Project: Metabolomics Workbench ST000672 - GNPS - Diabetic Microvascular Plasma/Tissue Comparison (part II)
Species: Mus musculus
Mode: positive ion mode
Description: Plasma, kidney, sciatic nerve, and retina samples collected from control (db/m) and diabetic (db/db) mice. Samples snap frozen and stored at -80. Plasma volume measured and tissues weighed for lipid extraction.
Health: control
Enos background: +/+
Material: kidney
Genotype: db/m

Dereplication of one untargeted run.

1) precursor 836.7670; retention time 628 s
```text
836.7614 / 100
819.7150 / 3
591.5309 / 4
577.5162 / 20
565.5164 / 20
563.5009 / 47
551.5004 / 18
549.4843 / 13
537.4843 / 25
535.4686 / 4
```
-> Level 3: TG 49:1 | C52H98O6 | [M+NH4]+.
Peak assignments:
535.4686: C34H63O4+
537.4843: C34H65O4+
549.4843: C35H65O4+
551.5004: C35H67O4+
563.5009: C36H67O4+
565.5164: C36H69O4+
577.5162: C37H69O4+
591.5309: C38H71O4+
836.7614: C52H102NO6+ (precursor)

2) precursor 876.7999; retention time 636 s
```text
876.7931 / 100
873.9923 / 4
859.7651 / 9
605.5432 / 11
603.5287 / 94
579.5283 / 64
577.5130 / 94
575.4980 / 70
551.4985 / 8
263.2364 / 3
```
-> Lipid: TG 52:2 (C55H102O6, [M+NH4]+).

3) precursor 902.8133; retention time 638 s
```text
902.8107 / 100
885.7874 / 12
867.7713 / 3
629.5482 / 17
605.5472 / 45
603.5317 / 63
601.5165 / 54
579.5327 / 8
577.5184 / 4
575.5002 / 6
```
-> [M+NH4]+ of TG 54:3, C57H104O6 (rule-based lipid annotation).
Peak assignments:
575.5002: C37H67O4+
577.5184: C37H69O4+
579.5327: C37H71O4+
601.5165: C39H69O4+
603.5317: C39H71O4+
605.5472: C39H73O4+
629.5482: C41H73O4+
885.7874: C57H105O6+ (loss of NH3)
902.8107: C57H108NO6+ (precursor)

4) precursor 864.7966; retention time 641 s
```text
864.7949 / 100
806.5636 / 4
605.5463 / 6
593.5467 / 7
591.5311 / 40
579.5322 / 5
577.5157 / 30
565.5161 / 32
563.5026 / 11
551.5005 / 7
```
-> Lipid: TG 51:1 (C54H102O6, [M+NH4]+). Only the total of carbons and double bonds is known.
Peak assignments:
551.5005: C35H67O4+
563.5026: C36H67O4+
565.5161: C36H69O4+
577.5157: C37H69O4+
579.5322: C37H71O4+
591.5311: C38H71O4+
593.5467: C38H73O4+
605.5463: C39H73O4+
864.7949: C54H106NO6+ (precursor)

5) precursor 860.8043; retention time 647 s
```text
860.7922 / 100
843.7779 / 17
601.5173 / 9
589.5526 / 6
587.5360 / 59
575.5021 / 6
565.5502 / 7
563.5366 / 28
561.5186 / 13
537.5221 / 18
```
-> C55H106NO5+; most likely C55H102O5 as [M+NH4]+. No structure assigned.
Peak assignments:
537.5221: C35H69O3+
563.5366: C37H71O3+
575.5021: C37H67O4+
587.5360: C39H71O3+
589.5526: C39H73O3+
843.7779: C55H103O5+ (loss of NH3)

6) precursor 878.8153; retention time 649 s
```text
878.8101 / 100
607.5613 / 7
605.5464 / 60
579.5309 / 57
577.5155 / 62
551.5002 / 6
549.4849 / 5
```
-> triacylglycerol; TG 52:1; C55H104O6; [M+NH4]+. Only the total of carbons and double bonds is known.
Peak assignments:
549.4849: C35H65O4+
551.5002: C35H67O4+
577.5155: C37H69O4+
579.5309: C37H71O4+
605.5464: C39H73O4+
878.8101: C55H108NO6+ (precursor)

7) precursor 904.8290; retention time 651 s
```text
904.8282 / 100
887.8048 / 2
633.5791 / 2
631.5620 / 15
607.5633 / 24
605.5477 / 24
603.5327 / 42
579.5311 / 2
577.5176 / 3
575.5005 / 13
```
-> [M+NH4]+ of TG 54:2, C57H106O6 (rule-based lipid annotation). Sum composition; the individual chains are not resolved.
Peak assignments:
575.5005: C37H67O4+
577.5176: C37H69O4+
579.5311: C37H71O4+
603.5327: C39H71O4+
605.5477: C39H73O4+
607.5633: C39H75O4+
631.5620: C41H75O4+
633.5791: C41H77O4+
904.8282: C57H110NO6+ (precursor)

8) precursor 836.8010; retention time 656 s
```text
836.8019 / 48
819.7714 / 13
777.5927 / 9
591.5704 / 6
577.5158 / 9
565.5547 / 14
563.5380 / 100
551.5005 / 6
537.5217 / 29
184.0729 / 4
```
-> Tentative composition C53H106NO5+.
Peak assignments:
537.5217: C35H69O3+
551.5005: C35H67O4+
563.5380: C37H71O3+
565.5547: C37H73O3+
591.5704: C39H75O3+
836.8019: C53H106NO5+ (precursor)

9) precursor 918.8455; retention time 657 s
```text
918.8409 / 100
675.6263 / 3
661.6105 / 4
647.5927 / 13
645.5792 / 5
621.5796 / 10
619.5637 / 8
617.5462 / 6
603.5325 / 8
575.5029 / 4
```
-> Lipid: TG 55:2 (C58H108O6, [M+NH4]+). Only the total of carbons and double bonds is known.
Peak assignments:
575.5029: C37H67O4+
603.5325: C39H71O4+
617.5462: C40H73O4+
619.5637: C40H75O4+
621.5796: C40H77O4+
645.5792: C42H77O4+
647.5927: C42H79O4+
661.6105: C43H81O4+
675.6263: C44H83O4+
918.8409: C58H112NO6+ (precursor)

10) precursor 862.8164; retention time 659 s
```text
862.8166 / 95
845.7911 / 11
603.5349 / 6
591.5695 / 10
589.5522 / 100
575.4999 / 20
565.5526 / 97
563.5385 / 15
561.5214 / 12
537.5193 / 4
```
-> Tentative composition C55H108NO5+.
Peak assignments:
561.5214: C37H69O3+
563.5385: C37H71O3+
565.5526: C37H73O3+
589.5522: C39H73O3+
591.5695: C39H75O3+
845.7911: C55H105O5+ (loss of NH3)
862.8166: C55H108NO5+ (precursor)

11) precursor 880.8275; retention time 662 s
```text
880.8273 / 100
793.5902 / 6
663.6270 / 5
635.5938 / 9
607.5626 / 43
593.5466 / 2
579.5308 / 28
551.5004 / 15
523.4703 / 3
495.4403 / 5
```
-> Lipid: TG 52:0 (C55H106O6, [M+NH4]+).
Peak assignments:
495.4403: C31H59O4+
523.4703: C33H63O4+
551.5004: C35H67O4+
579.5308: C37H71O4+
593.5466: C38H73O4+
607.5626: C39H75O4+
635.5938: C41H79O4+
663.6270: C43H83O4+
880.8273: C55H110NO6+ (precursor)

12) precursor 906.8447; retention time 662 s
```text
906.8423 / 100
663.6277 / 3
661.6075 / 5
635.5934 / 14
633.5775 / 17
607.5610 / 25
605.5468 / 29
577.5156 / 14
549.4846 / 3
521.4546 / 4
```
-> [M+NH4]+ of TG 54:1, C57H108O6 (rule-based lipid annotation). Sum composition; the individual chains are not resolved.
Peak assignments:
521.4546: C33H61O4+
549.4846: C35H65O4+
577.5156: C37H69O4+
605.5468: C39H73O4+
633.5775: C41H77O4+
635.5934: C41H79O4+
663.6277: C43H83O4+
906.8423: C57H112NO6+ (precursor)

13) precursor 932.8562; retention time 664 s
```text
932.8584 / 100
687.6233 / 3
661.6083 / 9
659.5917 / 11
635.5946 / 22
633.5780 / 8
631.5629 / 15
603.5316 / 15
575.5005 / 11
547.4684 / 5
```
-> triacylglycerol; TG 56:2; C59H110O6; [M+NH4]+. Only the total of carbons and double bonds is known.
Peak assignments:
547.4684: C35H63O4+
575.5005: C37H67O4+
603.5316: C39H71O4+
631.5629: C41H75O4+
633.5780: C41H77O4+
635.5946: C41H79O4+
661.6083: C43H81O4+
687.6233: C45H83O4+
932.8584: C59H114NO6+ (precursor)

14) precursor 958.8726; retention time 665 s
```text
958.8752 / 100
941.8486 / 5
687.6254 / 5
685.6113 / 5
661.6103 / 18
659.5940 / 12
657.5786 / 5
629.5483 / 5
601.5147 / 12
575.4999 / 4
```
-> triacylglycerol; TG 58:3; C61H112O6; [M+NH4]+.
Peak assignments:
575.4999: C37H67O4+
601.5147: C39H69O4+
629.5483: C41H73O4+
657.5786: C43H77O4+
659.5940: C43H79O4+
661.6103: C43H81O4+
685.6113: C45H81O4+
687.6254: C45H83O4+
941.8486: C61H113O6+ (loss of NH3)
958.8752: C61H116NO6+ (precursor)

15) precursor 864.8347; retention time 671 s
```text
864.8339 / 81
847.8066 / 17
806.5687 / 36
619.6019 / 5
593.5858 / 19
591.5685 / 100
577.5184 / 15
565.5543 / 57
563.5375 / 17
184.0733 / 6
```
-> Tentative composition C55H110NO5+.
Peak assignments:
563.5375: C37H71O3+
565.5543: C37H73O3+
591.5685: C39H75O3+
593.5858: C39H77O3+
619.6019: C41H79O3+
847.8066: C55H107O5+ (loss of NH3)
864.8339: C55H110NO5+ (precursor)

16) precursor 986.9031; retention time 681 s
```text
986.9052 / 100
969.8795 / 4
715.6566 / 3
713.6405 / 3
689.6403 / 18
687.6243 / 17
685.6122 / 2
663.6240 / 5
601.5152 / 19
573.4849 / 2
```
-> triacylglycerol; TG 60:3; C63H116O6; [M+NH4]+. Sum composition; the individual chains are not resolved.
Peak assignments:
573.4849: C37H65O4+
601.5152: C39H69O4+
663.6240: C43H83O4+
685.6122: C45H81O4+
687.6243: C45H83O4+
689.6403: C45H85O4+
713.6405: C47H85O4+
715.6566: C47H87O4+
969.8795: C63H117O6+ (loss of NH3)
986.9052: C63H120NO6+ (precursor)

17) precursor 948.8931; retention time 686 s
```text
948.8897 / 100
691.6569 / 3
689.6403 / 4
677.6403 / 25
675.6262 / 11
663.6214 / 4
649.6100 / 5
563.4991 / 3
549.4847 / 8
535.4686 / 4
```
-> [M+NH4]+ of TG 57:1, C60H114O6 (rule-based lipid annotation). Only the total of carbons and double bonds is known.
Peak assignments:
535.4686: C34H63O4+
549.4847: C35H65O4+
563.4991: C36H67O4+
649.6100: C42H81O4+
675.6262: C44H83O4+
677.6403: C44H85O4+
689.6403: C45H85O4+
691.6569: C45H87O4+
948.8897: C60H118NO6+ (precursor)

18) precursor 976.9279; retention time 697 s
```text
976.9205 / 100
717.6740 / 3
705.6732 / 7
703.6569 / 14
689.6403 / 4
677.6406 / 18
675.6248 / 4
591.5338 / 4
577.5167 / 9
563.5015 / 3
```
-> triacylglycerol; TG 59:1; C62H118O6; [M+NH4]+.
Peak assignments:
563.5015: C36H67O4+
577.5167: C37H69O4+
591.5338: C38H71O4+
675.6248: C44H83O4+
677.6406: C44H85O4+
689.6403: C45H85O4+
703.6569: C46H87O4+
705.6732: C46H89O4+
717.6740: C47H89O4+
976.9205: C62H122NO6+ (precursor)

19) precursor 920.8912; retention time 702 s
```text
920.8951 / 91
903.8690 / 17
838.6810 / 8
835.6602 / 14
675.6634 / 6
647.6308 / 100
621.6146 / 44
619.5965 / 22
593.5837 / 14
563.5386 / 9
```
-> Tentative composition C59H118NO5+.
Peak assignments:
563.5386: C37H71O3+
593.5837: C39H77O3+
621.6146: C41H81O3+
647.6308: C43H83O3+
675.6634: C45H87O3+
903.8690: C59H115O5+ (loss of NH3)
920.8951: C59H118NO5+ (precursor)

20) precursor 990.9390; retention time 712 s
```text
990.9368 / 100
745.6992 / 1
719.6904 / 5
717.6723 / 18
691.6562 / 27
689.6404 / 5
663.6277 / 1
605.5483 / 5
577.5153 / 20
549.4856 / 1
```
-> triacylglycerol; TG 60:1; C63H120O6; [M+NH4]+. Sum composition; the individual chains are not resolved.
Peak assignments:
577.5153: C37H69O4+
605.5483: C39H73O4+
663.6277: C43H83O4+
689.6404: C45H85O4+
691.6562: C45H87O4+
717.6723: C47H89O4+
719.6904: C47H91O4+
990.9368: C63H124NO6+ (precursor)

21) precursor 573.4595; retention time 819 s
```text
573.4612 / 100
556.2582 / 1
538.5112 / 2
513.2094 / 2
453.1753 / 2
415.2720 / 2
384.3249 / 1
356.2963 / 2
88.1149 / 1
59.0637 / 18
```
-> Unassigned.

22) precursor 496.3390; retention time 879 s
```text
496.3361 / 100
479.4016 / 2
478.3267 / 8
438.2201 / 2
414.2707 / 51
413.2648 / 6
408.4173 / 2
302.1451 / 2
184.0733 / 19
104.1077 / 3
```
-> Fragments are those of a lysophosphatidylcholine. Mass fits LPC 16:0, C24H50NO7P, as [M+H]+. Branching and the place of the chain on the backbone are not determined.
Peak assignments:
104.1077: C5H14NO+
413.2648: C19H42O7P+ (loss of C5H9N)
478.3267: C24H49NO6P+ (loss of H2O)
496.3361: C24H51NO7P+ (precursor)

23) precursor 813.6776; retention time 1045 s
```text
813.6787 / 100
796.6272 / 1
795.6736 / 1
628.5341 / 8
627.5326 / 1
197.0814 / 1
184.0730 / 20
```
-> [M+H]+ of SM 42:2;O2, C47H93N2O6P (rule-based lipid annotation).
Peak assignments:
795.6736: C47H92N2O5P+ (loss of H2O)
813.6787: C47H94N2O6P+ (precursor)
